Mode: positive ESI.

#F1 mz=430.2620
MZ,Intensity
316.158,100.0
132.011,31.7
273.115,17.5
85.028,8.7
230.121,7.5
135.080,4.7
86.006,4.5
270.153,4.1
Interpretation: Formula only (level 4): ion C22H40NO5S+; adduct uncertain. Observed at 5.0 min.

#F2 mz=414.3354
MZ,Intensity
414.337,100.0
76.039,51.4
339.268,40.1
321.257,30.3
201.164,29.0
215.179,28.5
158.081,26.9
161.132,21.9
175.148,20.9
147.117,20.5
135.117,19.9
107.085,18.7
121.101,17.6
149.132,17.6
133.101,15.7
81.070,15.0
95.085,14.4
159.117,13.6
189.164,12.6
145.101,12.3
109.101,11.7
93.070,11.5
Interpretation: Ion formula probably C27H44NO2+. Class: Steroids and steroid derivatives. Observed at 5.1 min.
Structure candidates for C27H47NO4 [M+H-2H2O]+, most likely first: CC(CCC(=O)NCCCO)C1CCC2C3CC(O)C4CC(O)CCC4(C)C3CCC12C, p=0.30; CC(CCC(=O)O)C1CCC2C3C(O)CC4CC(NCCCO)CCC4(C)C3CCC12C, p=0.15; CC(CCC(=O)NCCCO)C1CCC2C3CCC4CC(O)CCC4(C)C3CC(O)C12C, p=0.05; none of these, p=0.50

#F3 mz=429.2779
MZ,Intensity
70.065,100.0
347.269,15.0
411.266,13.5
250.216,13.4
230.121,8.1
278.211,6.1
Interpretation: Assigned ions: 347.269 C21H35N2O2+, 70.065 C4H8N+. Ion formula probably C22H41N2O4S+. Observed at 5.1 min.

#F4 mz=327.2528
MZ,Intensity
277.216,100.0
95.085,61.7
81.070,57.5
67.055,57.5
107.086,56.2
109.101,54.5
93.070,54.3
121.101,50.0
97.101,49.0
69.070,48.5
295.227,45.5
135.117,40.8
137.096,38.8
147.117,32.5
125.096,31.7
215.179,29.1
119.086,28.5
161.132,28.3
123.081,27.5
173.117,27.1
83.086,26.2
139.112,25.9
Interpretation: Peaks explained: 109.101 C8H13+, 107.086 C8H11+, 95.085 C7H11+, 93.070 C7H9+, 81.070 C6H9+, 67.055 C5H7+. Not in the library, but it fragments like FA 18:1;O2 offset by +12.0000 = +C. (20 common, 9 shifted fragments) Formula C19H34O4, [M+H]+. The scaffold is a hypothesis. Observed at 5.1 min.

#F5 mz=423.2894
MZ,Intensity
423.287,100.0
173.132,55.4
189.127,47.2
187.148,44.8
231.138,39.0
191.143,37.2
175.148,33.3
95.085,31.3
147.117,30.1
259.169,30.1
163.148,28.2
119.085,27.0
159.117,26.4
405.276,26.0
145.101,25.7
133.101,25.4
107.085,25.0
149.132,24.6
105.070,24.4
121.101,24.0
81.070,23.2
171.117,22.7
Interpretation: No confident match or formula. Observed at 5.2 min.

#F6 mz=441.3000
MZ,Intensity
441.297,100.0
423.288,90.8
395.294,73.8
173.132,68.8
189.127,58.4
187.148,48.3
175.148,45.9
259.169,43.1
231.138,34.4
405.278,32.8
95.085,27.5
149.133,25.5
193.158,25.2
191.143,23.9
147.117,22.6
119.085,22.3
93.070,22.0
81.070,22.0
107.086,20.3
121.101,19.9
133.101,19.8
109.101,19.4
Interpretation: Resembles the [M+H-H2O]+ spectrum of Asiatic Acid (CC1CCC2(C(=O)O)CCC3(C)C(=CCC4C5(C)CC(O)C(O)C(C)(CO)C5CCC43C)C2C1C, m/z 471.3469); the precursor differs by -C2H6. 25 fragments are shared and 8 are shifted. That gives C28H41O4+. The link is tentative. Observed at 5.2 min.

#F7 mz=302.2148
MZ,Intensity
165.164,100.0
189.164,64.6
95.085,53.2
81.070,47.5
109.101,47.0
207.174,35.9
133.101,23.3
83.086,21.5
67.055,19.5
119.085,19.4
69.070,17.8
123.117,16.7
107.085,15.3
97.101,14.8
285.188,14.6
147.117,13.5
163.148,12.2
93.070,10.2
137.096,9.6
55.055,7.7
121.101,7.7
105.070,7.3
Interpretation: Main product ions: 189.164 C14H21+, 165.164 C12H21+, 95.085 C7H11+. Ion formula probably C16H32NO2S+. Observed at 5.2 min.

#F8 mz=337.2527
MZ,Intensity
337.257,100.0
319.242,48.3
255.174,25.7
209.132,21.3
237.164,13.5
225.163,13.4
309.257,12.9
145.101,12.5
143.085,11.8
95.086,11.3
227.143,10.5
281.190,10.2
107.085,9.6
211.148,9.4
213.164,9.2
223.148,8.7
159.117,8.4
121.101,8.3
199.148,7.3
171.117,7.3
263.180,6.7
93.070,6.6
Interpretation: No confident match or formula. Observed at 5.2 min.

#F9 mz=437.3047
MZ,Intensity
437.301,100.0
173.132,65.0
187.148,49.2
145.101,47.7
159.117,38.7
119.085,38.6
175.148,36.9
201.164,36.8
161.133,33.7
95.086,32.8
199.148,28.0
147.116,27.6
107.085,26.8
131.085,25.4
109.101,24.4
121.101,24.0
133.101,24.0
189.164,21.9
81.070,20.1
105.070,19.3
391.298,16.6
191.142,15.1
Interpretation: Not annotated. Observed at 5.3 min.

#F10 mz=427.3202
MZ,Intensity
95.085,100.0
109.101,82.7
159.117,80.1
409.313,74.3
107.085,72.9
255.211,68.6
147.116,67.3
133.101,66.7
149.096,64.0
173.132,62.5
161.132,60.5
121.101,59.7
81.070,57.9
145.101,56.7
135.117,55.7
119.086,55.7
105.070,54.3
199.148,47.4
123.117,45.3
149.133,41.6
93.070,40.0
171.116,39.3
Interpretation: Assigned ions: 159.117 C12H15+, 109.101 C8H13+, 107.085 C8H11+, 95.085 C7H11+. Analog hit: 9-acetyl-17-hydroxy-10,14-dimethyl-20-oxahexacyclo[11.9.0.0<2,10>.0<4,9>.0<14, 19>.0<19,21>]docosane | CC(=O)C12CCCCC1CC1C3CC4OC45CC(O)CCC5(C)C3CCC12C | [M+H-H2O]+ | delta +58.0419 | +C3H6O. 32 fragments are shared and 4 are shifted. Ion formula C28H43O3+. The scaffold is a hypothesis. Observed at 5.3 min.

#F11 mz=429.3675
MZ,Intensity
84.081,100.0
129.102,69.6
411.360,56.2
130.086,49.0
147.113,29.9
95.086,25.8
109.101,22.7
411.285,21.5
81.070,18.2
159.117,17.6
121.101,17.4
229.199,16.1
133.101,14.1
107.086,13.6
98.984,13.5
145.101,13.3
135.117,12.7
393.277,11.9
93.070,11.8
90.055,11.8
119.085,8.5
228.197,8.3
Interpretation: C24H49N2O4+; most likely C24H48N2O4 as [M+H]+. No structure assigned. Observed at 5.3 min.
Structure candidates for C24H48N2O4 [M+H]+, most likely first: 6-amino-2-(12-hydroxyoctadecanoylamino)hexanoic acid, CCCCCCC(O)CCCCCCCCCCC(=O)NC(CCCCN)C(=O)O, p=0.23; CCCCCCCCCCCCCCCC(O)CC(=O)NC(CCCCN)C(=O)O (in silico), p=0.05; none of these, p=0.72

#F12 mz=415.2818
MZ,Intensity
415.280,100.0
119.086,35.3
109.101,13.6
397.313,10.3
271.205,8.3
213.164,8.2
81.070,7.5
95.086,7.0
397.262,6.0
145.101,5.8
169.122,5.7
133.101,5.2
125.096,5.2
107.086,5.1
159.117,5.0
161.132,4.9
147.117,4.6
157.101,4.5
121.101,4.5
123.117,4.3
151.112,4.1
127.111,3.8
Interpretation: Fragment formulas: 271.205 C19H27O+, 119.086 C9H11+, 109.101 C8H13+. C24H40NaO4+; most likely C24H40O4 as [M+Na]+. No structure assigned. Observed at 5.4 min.
Structure candidates for C24H40O4 [M+Na]+, most likely first: 3-keto Petromyzonol, CC(CCCO)C1CCC2C3C(O)CC4CC(=O)CCC4(C)C3CC(O)C12C, p=0.16; COC(=O)CC(C)C1CCC2C3C(O)CC4CC(O)CCC4(C)C3CCC12C, p=0.05; CC(CCC(=O)O)C1CCC2C3CCC4(O)CC(O)CCC4(C)C3CCC12C, p=0.04; ChenoDeoxyCholic acid, CC(CCC(=O)O)C1CCC2C3C(O)CC4CC(O)CCC4(C)C3CCC12C, p=0.04; Deoxycholic acid, CC(CCC(=O)O)C1CCC2C3CCC4CC(O)CCC4(C)C3CC(O)C12C, p=0.04; none of these, p=0.67

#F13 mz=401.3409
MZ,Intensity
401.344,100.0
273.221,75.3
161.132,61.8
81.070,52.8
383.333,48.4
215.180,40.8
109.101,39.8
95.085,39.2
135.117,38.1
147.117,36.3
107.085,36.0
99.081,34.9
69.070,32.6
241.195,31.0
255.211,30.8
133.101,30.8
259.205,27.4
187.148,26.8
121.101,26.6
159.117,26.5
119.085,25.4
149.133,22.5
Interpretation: Fragments: 273.221 C19H29O+, 215.180 C16H23+, 161.132 C12H17+, 109.101 C8H13+, 95.085 C7H11+, 81.070 C6H9+. Formula C27H44O2, ion [M+H]+. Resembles 24-oxocholesterol (LMST01010133) (C(CC(=O)C(C)C)C(C)C1CCC2C3CC=C4CC(O)CCC4(C)C3CCC12C) but not peak for peak; possibly an isomer. (Steroids and steroid derivatives). Observed at 5.4 min.

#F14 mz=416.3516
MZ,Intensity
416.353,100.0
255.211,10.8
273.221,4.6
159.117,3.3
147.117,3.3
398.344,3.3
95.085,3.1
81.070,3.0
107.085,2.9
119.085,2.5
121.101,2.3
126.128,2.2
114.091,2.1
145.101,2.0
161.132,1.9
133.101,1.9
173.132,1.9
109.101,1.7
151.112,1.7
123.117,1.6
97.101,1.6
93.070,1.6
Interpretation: C27H45NO2, [M+H]+: Tomatidine or an isomer (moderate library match). CC1CCC2(NC1)OC1CC3C4CCC5CC(O)CCC5(C)C4CCC3(C)C1C2C. Observed at 5.4 min.

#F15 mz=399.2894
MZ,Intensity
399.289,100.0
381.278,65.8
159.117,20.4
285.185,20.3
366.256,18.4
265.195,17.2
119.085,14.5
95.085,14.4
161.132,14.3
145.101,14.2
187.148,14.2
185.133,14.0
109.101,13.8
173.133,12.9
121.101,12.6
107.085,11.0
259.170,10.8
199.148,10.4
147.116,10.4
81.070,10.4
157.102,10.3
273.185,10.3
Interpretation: Ion formula C26H39O3+; adduct and structure open. Observed at 5.5 min.
Structure candidates, most likely first: CC=C1C(O)C2C(CC(O)C3(C)C(C(C)CCC(=O)O)CCC23)C2(C)CCC(O)CC12 as [M+H-2H2O]+, p=0.16; CC=C1C(=O)C2C(CCC3(C)C(C(C)CCC(=O)O)CCC23)C2(C)CCC(O)CC12 as [M+H-H2O]+, p=0.05; none of these, p=0.79

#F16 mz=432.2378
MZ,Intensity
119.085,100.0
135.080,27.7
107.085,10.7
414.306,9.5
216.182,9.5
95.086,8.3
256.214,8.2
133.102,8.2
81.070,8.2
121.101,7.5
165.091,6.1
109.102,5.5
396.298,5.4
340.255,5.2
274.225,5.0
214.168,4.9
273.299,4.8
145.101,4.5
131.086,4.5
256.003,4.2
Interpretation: Fragment formulas: 135.080 C9H11O+, 119.085 C9H11+, 107.085 C8H11+. Ion formula C24H34NO6+; adduct and structure open. Observed at 5.6 min.

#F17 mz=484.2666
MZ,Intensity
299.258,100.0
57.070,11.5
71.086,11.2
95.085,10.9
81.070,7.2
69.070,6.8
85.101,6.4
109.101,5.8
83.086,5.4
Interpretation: Ion formula C21H43NO9P+; adduct and structure open. Class: Glycerophospholipids. Observed at 5.6 min.

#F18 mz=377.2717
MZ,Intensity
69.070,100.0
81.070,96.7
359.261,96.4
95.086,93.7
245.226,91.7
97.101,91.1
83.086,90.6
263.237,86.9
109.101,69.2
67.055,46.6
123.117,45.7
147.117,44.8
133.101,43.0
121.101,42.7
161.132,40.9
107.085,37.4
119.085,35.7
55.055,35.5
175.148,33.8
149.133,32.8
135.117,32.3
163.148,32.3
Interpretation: C20H41O4S+ fits the precursor and fragments; [M+H]+ of C20H40O4S. Structure not assigned. Observed at 5.7 min.

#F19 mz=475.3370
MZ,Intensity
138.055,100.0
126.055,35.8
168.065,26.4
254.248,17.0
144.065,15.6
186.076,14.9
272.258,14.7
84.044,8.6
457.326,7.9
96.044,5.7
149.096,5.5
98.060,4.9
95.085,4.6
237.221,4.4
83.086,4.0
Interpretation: C24H47N2O7+; most likely C24H46N2O7 as [M+H]+. No structure assigned. Observed at 5.8 min.

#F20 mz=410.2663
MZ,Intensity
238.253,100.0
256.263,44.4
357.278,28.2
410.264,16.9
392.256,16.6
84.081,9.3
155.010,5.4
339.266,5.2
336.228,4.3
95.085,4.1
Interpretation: Peaks explained: 256.263 C16H34NO+, 238.253 C16H32N+, 155.010 C3H8O5P+, 95.085 C7H11+, 84.081 C5H10N+. Level 3: related to LPE O-18:2, with -C4H6 (-54.0470 Da). 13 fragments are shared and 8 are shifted. So [M+H]+ of C19H40NO6P. The formula is firmer than the structure. Observed at 5.8 min.

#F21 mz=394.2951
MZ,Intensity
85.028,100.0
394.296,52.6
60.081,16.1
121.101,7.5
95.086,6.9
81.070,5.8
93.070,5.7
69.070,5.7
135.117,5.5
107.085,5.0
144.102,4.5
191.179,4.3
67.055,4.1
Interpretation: Peaks explained: 95.086 C7H11+, 85.028 C4H5O2+, 60.081 C3H10N+. Ion formula C23H40NO4+; adduct and structure open. Class: Fatty Acyls. Observed at 5.8 min.

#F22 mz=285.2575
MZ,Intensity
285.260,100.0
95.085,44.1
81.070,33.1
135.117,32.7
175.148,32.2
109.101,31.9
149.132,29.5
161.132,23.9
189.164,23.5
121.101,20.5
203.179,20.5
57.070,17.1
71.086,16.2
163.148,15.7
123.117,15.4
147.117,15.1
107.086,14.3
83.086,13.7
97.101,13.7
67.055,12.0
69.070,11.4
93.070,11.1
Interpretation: Unknown. Observed at 5.8 min.

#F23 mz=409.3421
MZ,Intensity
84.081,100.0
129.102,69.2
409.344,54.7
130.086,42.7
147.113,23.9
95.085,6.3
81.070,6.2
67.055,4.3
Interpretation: C24H45N2O3+; most likely C24H44N2O3 as [M+H]+. No structure assigned. Class: Carboxylic acids and derivatives. Observed at 5.9 min.

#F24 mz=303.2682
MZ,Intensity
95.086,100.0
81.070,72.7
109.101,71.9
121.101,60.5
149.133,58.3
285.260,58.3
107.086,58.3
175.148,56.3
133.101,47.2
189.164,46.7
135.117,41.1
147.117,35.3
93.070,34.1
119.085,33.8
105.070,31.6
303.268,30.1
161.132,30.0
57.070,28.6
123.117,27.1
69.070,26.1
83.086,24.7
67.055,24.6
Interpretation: Ion formula C21H35O+; adduct and structure open. Observed at 5.9 min.

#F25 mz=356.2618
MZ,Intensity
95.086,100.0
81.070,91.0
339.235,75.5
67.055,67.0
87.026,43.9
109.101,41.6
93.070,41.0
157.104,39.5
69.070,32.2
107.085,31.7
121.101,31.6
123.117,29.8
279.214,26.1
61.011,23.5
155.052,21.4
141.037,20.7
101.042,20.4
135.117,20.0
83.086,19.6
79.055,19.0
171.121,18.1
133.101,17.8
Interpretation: Level 4: C20H37NO2S | [M+H]+. Observed at 6.0 min.

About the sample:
Source given for the study: environmental samples
Instrument: Q Exactive
Method: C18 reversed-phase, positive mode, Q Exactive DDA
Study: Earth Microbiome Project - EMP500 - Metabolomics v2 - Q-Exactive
